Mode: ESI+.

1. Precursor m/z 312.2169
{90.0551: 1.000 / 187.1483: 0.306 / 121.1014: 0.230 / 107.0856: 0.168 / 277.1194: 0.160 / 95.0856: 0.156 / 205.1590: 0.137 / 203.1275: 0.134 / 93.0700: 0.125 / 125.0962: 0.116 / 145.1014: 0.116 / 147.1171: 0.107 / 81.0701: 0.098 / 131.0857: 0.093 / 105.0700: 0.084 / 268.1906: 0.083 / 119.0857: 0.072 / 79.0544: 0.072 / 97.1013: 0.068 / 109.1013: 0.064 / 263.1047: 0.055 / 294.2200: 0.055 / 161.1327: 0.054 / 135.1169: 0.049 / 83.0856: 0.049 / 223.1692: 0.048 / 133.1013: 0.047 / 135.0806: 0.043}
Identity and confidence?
Ion formula C17H30NO4+; adduct and structure open. (p = 1.00). It comes off at 524 s.
Fragment ions: 79.0544 C6H7+; 81.0701 C6H9+; 83.0856 C6H11+; 90.0551 C3H8NO2+; 93.0700 C7H9+; 95.0856 C7H11+; 97.1013 C7H13+; 105.0700 C8H9+; 107.0856 C8H11+; 109.1013 C8H13+; 119.0857 C9H11+; 121.1014 C9H13+; 125.0962 C8H13O+; 131.0857 C10H11+; 133.1013 C10H13+; 135.0806 C9H11O+; 135.1169 C10H15+; 145.1014 C11H13+; 147.1171 C11H15+; 161.1327 C12H17+; 187.1483 C14H19+; 203.1275 C10H19O4+; 205.1590 C14H21O+; 223.1692 C14H23O2+ (loss of C3H7NO2); 268.1906 C15H26NO3+ (loss of C2H4O)

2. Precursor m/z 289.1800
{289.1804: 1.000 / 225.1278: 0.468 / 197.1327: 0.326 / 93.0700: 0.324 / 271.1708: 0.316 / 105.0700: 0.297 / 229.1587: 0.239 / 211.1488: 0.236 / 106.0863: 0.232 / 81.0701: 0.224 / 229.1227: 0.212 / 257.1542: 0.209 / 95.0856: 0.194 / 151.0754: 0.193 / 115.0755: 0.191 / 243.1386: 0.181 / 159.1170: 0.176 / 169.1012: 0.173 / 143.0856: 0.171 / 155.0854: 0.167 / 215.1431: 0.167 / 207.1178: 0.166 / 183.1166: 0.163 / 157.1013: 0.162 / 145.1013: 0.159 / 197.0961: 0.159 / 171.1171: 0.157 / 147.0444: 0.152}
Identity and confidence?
Ion formula C18H25O3+; adduct and structure open. (p = 1.00). It comes off at 532 s.
Fragment ions: 81.0701 C6H9+; 93.0700 C7H9+; 95.0856 C7H11+; 105.0700 C8H9+; 115.0755 C6H11O2+; 143.0856 C11H11+; 145.1013 C11H13+; 147.0444 C9H7O2+; 151.0754 C9H11O2+; 155.0854 C12H11+; 157.1013 C12H13+; 159.1170 C12H15+; 169.1012 C13H13+; 171.1171 C13H15+; 183.1166 C14H15+; 197.1327 C15H17+ (loss of C3H8O3); 207.1178 C16H15+ (loss of C2H10O3); 211.1488 C16H19+ (loss of C2H6O3); 215.1431 C15H19O+ (loss of C3H6O2); 225.1278 C16H17O+ (loss of C2H8O2); 229.1227 C15H17O2+ (loss of C3H8O); 229.1587 C16H21O+ (loss of C2H4O2); 243.1386 C16H19O2+ (loss of C2H6O); 257.1542 C17H21O2+ (loss of CH4O); 289.1804 C18H25O3+ (precursor)

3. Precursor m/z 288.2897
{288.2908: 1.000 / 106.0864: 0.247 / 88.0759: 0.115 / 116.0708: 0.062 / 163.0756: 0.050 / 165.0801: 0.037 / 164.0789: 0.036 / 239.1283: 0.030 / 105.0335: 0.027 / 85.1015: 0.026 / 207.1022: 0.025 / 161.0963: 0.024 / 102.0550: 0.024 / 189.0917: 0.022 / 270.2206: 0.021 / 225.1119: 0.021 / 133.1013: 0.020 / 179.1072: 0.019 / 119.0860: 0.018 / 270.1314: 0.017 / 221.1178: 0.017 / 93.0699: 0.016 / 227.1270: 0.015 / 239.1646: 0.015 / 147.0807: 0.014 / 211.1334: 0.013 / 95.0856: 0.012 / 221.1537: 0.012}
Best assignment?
Ion formula C17H38NO2+; adduct and structure open. (p = 0.99). It comes off at 538 s.
Structure candidates for C17H34O2 [M+NH4]+, most likely first: Methyl hexadecanoate, CCCCCCCCCCCCCCCC(=O)OC 0.30; FA 17:0, CCCCCCCCCCCCCCCCC(=O)O 0.30; not listed 0.40
Fragment ions: 85.1015 C6H13+; 88.0759 C4H10NO+; 93.0699 C7H9+; 95.0856 C7H11+; 106.0864 C4H12NO2+; 288.2908 C17H38NO2+ (precursor)

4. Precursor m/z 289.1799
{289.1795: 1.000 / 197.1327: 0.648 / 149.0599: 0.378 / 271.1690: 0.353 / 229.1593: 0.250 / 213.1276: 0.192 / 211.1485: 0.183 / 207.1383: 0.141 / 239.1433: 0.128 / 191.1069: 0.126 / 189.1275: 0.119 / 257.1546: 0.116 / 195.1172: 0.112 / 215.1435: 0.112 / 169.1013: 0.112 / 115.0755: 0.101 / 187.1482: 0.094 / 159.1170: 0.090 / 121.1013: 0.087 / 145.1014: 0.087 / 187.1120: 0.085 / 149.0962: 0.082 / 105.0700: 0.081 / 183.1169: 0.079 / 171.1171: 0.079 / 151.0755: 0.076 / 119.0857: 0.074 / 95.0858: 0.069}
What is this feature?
Ion formula C18H25O3+; adduct and structure open. (p = 1.00). It comes off at 540 s.
Fragment ions: 95.0858 C7H11+; 105.0700 C8H9+; 115.0755 C6H11O2+; 119.0857 C9H11+; 121.1013 C9H13+; 145.1014 C11H13+; 149.0599 C9H9O2+; 149.0962 C10H13O+; 151.0755 C9H11O2+; 159.1170 C12H15+; 169.1013 C13H13+; 171.1171 C13H15+; 183.1169 C14H15+; 187.1120 C13H15O+; 187.1482 C14H19+; 189.1275 C13H17O+; 191.1069 C12H15O2+ (loss of C6H10O); 195.1172 C15H15+ (loss of C3H10O3); 197.1327 C15H17+ (loss of C3H8O3); 207.1383 C13H19O2+ (loss of C5H6O); 211.1485 C16H19+ (loss of C2H6O3); 213.1276 C15H17O+ (loss of C3H8O2); 215.1435 C15H19O+ (loss of C3H6O2); 229.1593 C16H21O+ (loss of C2H4O2); 239.1433 C17H19O+ (loss of CH6O2); 257.1546 C17H21O2+ (loss of CH4O); 271.1690 C18H23O2+ (loss of H2O); 289.1795 C18H25O3+ (precursor)

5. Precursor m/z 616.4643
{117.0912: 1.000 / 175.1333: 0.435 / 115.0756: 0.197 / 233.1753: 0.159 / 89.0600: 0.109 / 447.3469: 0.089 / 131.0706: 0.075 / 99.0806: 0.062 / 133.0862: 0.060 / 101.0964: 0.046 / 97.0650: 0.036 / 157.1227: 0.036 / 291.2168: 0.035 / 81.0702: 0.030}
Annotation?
PPG (10), CC(O)COC(C)COC(C)COC(C)COC(C)COC(C)COC(C)COC(C)COC(C)COC(C)CO or a close isomer (C30H62O11, [M+NH4]+). (p = 0.93). It comes off at 550 s.
Structure candidates for C30H62O11 [M+NH4]+, most likely first: PPG (10), CC(O)COC(C)COC(C)COC(C)COC(C)COC(C)COC(C)COC(C)COC(C)COC(C)CO 0.47; CC(O)COC(C)COC(C)COC(C)COC(C)COCC(C)OCC(C)OCC(C)OCC(C)OCC(C)O 0.10; not listed 0.43
Fragment ions: 89.0600 C4H9O2+; 99.0806 C6H11O+; 101.0964 C6H13O+; 115.0756 C6H11O2+; 117.0912 C6H13O2+; 131.0706 C6H11O3+; 133.0862 C6H13O3+; 175.1333 C9H19O3+; 233.1753 C12H25O4+

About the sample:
Source given for the study: environmental samples
Mass spectrometer: Q Exactive
Sample metadata: extract: solid-phase extraction (PPL); material: reef seawater dissolved organic matter (PPL extract); setting: coral reef, Moorea
Study: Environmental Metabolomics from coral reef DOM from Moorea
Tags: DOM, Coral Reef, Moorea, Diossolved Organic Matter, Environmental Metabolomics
